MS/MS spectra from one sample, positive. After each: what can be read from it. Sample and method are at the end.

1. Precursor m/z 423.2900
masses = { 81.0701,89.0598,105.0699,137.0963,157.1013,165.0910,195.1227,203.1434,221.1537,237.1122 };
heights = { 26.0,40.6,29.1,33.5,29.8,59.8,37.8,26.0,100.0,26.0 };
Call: Ion formula C28H39O3+; adduct and structure open. RT = 345 s.
Fragment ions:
  221.1537 C14H21O2+
  203.1434 C14H19O+
  165.0910 C10H13O2+
  157.1013 C12H13+
  137.0963 C9H13O+
  105.0699 C8H9+
  81.0701 C6H9+

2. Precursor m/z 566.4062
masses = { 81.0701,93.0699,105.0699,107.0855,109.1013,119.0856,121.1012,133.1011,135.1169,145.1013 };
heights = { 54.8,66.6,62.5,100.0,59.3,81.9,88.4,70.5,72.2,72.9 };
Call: Ion formula C32H56NO7+; adduct and structure open. This ion alone may not settle the call. RT = 346 s.
Fragment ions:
  145.1013 C11H13+
  135.1169 C10H15+
  133.1011 C10H13+
  119.0856 C9H11+
  109.1013 C8H13+
  107.0855 C8H11+
  105.0699 C8H9+
  93.0699 C7H9+
  81.0701 C6H9+

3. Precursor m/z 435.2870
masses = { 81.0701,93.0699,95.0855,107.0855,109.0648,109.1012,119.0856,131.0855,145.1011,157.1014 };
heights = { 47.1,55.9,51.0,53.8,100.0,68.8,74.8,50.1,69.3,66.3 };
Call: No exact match. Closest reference: Drospirenone, CC12CCC(=O)C=C1C1CC1C1C2CCC2(C)C1C1CC1C21CCC(=O)O1 ([M+H]+ 367.2268), shifted by +68.0626 (+C5H8). Formula C29H38O3, [M+H]+. The formula is firmer than the structure. RT = 346 s.
Fragment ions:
  157.1014 C12H13+
  145.1011 C11H13+
  131.0855 C10H11+
  119.0856 C9H11+
  109.0648 C7H9O+
  107.0855 C8H11+
  95.0855 C7H11+
  93.0699 C7H9+
  81.0701 C6H9+

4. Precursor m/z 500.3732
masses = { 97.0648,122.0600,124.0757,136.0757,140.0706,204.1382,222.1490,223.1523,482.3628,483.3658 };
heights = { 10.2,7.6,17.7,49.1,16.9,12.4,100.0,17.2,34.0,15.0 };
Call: Ion formula C31H50NO4+; adduct and structure open. RT = 349 s.
Fragment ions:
  482.3628 C31H48NO3+ loss of H2O
  222.1490 C13H20NO2+
  204.1382 C13H18NO+
  140.0706 C7H10NO2+
  136.0757 C8H10NO+
  124.0757 C7H10NO+
  122.0600 C7H8NO+
  97.0648 C6H9O+

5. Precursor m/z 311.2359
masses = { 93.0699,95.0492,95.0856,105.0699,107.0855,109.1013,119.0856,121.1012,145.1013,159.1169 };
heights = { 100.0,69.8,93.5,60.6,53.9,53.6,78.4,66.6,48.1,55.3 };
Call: Ion formula C22H31O+; adduct and structure open. RT = 349 s.
Chance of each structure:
  0.07 Desogestrel, C#CC1(O)CCC2C3CCC4=CCCCC4C3C(=C)CC21CC as [M+H]+
  0.07 CC(C=CC=C(C)C1=CC2=C(C)CCCC2(C)CCC1)=CC=O as [M+H]+
  0.06 CC(C=CC=C(C)C1=CC2=C(CCC1)CCCC2(C)C)=CC=O as [M+H]+
  0.04 CC12Cc3cocc3CC1CCC1C2CCC2(C)C1CCC2(C)O as [M+H-H2O]+
  0.76 not listed
Fragment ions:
  159.1169 C12H15+
  145.1013 C11H13+
  119.0856 C9H11+
  109.1013 C8H13+
  107.0855 C8H11+
  105.0699 C8H9+
  95.0856 C7H11+
  95.0492 C6H7O+
  93.0699 C7H9+

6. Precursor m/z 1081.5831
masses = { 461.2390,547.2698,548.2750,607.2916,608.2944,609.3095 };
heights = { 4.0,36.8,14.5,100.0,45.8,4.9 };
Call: Not annotated. RT = 358 s

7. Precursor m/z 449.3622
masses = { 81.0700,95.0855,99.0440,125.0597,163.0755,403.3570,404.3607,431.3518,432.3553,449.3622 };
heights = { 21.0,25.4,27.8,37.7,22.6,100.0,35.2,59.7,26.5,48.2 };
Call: Ion formula C28H49O4+; adduct and structure open. RT = 362 s.
Fragment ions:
  449.3622 C28H49O4+ precursor
  431.3518 C28H47O3+ loss of H2O
  403.3570 C27H47O2+ loss of CH2O2
  163.0755 C10H11O2+
  125.0597 C7H9O2+
  99.0440 C5H7O2+
  95.0855 C7H11+
  81.0700 C6H9+

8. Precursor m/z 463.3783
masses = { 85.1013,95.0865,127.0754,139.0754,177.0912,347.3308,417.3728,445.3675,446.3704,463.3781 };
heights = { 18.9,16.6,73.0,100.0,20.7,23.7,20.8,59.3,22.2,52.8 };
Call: Ion formula C29H51O4+; adduct and structure open. RT = 367 s.
Fragment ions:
  463.3781 C29H51O4+ precursor
  445.3675 C29H49O3+ loss of H2O
  417.3728 C28H49O2+ loss of CH2O2
  347.3308 C24H43O+
  177.0912 C11H13O2+
  139.0754 C8H11O2+
  127.0754 C7H11O2+
  95.0865 C7H11+
  85.1013 C6H13+

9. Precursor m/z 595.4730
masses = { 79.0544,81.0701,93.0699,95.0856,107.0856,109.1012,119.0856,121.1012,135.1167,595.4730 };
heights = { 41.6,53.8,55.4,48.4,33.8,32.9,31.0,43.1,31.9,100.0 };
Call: Ion formula C39H63O4+; adduct and structure open. RT = 373 s.
Fragment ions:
  595.4730 C39H63O4+ precursor
  135.1167 C10H15+
  119.0856 C9H11+
  109.1012 C8H13+
  107.0856 C8H11+
  95.0856 C7H11+
  93.0699 C7H9+
  81.0701 C6H9+
  79.0544 C6H7+

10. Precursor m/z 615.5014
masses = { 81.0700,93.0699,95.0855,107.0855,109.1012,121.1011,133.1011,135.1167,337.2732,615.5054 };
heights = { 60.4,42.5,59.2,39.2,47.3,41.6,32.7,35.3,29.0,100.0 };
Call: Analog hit: DG 36:6 | [M+H]+ | delta +2.0157 | +H2. Formula C39H66O5, [M+H]+. Treat the relationship as a lead only. RT = 388 s.
Fragment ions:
  615.5054 C39H67O5+ precursor
  337.2732 C21H37O3+
  135.1167 C10H15+
  133.1011 C10H13+
  109.1012 C8H13+
  107.0855 C8H11+
  95.0855 C7H11+
  93.0699 C7H9+
  81.0700 C6H9+

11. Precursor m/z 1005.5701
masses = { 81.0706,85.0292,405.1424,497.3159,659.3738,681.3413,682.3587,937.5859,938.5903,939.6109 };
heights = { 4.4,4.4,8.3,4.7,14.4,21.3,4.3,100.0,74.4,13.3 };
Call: Unknown. RT = 390 s

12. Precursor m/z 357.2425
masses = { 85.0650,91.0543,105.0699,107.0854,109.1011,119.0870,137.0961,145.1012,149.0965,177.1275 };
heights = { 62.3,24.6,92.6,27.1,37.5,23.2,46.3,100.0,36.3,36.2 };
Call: Ion formula C23H33O3+; adduct and structure open. RT = 391 s.
Fragment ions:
  177.1275 C12H17O+
  149.0965 C10H13O+
  145.1012 C11H13+
  137.0961 C9H13O+
  109.1011 C8H13+
  107.0854 C8H11+
  105.0699 C8H9+
  91.0543 C7H7+
  85.0650 C5H9O+

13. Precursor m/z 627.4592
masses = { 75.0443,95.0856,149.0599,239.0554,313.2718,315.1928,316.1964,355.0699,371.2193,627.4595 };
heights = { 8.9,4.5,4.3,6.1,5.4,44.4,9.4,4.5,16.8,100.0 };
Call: C37H64NaO6+; most likely C37H64O6 as [M+Na]+. No structure assigned. RT = 391 s.
Fragment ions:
  627.4595 C37H64NaO6+ precursor
  371.2193 C21H32NaO4+
  315.1928 C18H28NaO3+
  313.2718 C19H37O3+
  239.0554 C11H11O6+
  149.0599 C9H9O2+
  95.0856 C7H11+
  75.0443 C3H7O2+

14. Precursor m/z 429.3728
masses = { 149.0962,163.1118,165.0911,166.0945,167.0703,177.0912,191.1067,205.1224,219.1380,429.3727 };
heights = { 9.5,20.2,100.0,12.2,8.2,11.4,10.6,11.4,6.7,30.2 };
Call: Ion formula C29H49O2+; adduct and structure open. RT = 395 s.
Fragment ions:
  429.3727 C29H49O2+ precursor
  219.1380 C14H19O2+
  205.1224 C13H17O2+
  191.1067 C12H15O2+
  177.0912 C11H13O2+
  165.0911 C10H13O2+
  163.1118 C11H15O+
  149.0962 C10H13O+

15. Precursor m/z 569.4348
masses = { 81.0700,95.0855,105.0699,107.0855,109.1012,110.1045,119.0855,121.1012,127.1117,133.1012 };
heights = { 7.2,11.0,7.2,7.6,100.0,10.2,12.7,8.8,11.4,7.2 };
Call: Ion formula C40H57O2+; adduct and structure open. RT = 396 s.
Fragment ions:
  133.1012 C10H13+
  127.1117 C8H15O+
  119.0855 C9H11+
  109.1012 C8H13+
  107.0855 C8H11+
  105.0699 C8H9+
  95.0855 C7H11+
  81.0700 C6H9+

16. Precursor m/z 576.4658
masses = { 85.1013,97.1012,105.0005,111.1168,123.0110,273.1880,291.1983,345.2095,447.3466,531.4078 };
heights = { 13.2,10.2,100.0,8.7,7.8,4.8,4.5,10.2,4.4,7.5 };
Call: C32H66NO5S+; most likely C32H62O5S as [M+NH4]+. No structure assigned. RT = 397 s.
Fragment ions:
  531.4078 C30H59O5S+ loss of C2H7N
  291.1983 C15H31O3S+
  273.1880 C15H29O2S+
  123.0110 C3H7O3S+
  111.1168 C8H15+
  105.0005 C3H5O2S+
  97.1012 C7H13+
  85.1013 C6H13+

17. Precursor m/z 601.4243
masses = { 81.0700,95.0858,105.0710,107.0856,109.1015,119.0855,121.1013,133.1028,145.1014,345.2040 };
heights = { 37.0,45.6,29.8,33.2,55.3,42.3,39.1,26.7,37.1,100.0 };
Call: Ion formula C40H57O4+; adduct and structure open. RT = 402 s.
Fragment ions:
  345.2040 C21H29O4+
  145.1014 C11H13+
  119.0855 C9H11+
  109.1015 C8H13+
  107.0856 C8H11+
  95.0858 C7H11+
  81.0700 C6H9+

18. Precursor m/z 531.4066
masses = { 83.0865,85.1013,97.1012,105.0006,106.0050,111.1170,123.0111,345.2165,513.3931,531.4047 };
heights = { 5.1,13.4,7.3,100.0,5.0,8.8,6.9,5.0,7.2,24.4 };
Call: C30H59O5S+; most likely C30H58O5S as [M+H]+. No structure assigned. RT = 402 s.
Chance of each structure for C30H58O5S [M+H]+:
  0.44 Didodecyl 3,3'-sulphinylbispropionate, CCCCCCCCCCCCOC(=O)CC[S+]([O-])CCC(=O)OCCCCCCCCCCCC
  0.04 CCCCCCCCCCCCOC(=O)CCSCCC(=O)OCCCCCCC(O)CCCCC
  0.03 CCCCCCCCCCCCOC(=O)CCSCC(O)C(=O)OCCCCCCCCCCCC
  0.03 CCCCCCCCCCCCOC(=O)CCSCCC(=O)OCCCCCCCCCCCCO (in silico)
  0.46 not listed
Fragment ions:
  531.4047 C30H59O5S+ precursor
  123.0111 C3H7O3S+
  111.1170 C8H15+
  105.0006 C3H5O2S+
  97.1012 C7H13+
  85.1013 C6H13+
  83.0865 C6H11+

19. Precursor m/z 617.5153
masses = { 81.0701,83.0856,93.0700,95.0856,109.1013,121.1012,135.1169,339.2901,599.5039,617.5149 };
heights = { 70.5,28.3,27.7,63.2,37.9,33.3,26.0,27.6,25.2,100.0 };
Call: Ion formula probably C39H69O5+. RT = 405 s.
Fragment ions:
  617.5149 C39H69O5+ precursor
  599.5039 C39H67O4+ loss of H2O
  339.2901 C21H39O3+
  135.1169 C10H15+
  109.1013 C8H13+
  95.0856 C7H11+
  93.0700 C7H9+
  83.0856 C6H11+
  81.0701 C6H9+

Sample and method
Species: Zea mays
Instrument: Q-Exactive
Preparation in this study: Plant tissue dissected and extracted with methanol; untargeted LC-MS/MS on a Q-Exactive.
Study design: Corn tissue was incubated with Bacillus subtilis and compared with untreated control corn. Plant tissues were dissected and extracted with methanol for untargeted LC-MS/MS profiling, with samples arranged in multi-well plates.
Material: corn plant tissue
Extract: methanol
Treatment: untreated control
Study: Corn-Bacillus Interaction V
Keywords: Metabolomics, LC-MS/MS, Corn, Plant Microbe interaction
